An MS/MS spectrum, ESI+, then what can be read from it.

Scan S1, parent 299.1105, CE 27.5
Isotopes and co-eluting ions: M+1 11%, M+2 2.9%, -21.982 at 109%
strong (>30%): 299.110 [precursor]
medium (5-30%): 211.058 [C8H12NaO5+ (C4H8O2 lost)] 97.008
weak (<5%): 95.086 [C7H11+] 271.079 [C10H16NaO7+ (C2H4 lost)] 123.042 [C5H8NaO2+] 137.060 [C8H9O2+] 62.983 257.154 231.097 225.074 [C9H14NaO5+ (C3H6O2 lost)] 69.071 [C5H9+] 162.998 163.035
Call: The ion is C12H20NaO7+. RT = 16.5 min.
Ranked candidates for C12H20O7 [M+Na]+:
  Triethyl citrate, CCOC(=O)CC(O)(CC(=O)OCC)C(=O)OCC: 0.29
  none of these: 0.71

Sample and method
Species: Homo sapiens
MS platform: Thermo Q Exactive Orbitrap
Strain: TERT-hWA
Method: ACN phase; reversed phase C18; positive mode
Extract: ACN phase
Treatment: adipogenic differentiation cocktail
Time: day 12
Material: Adipocyte spheroids
Title: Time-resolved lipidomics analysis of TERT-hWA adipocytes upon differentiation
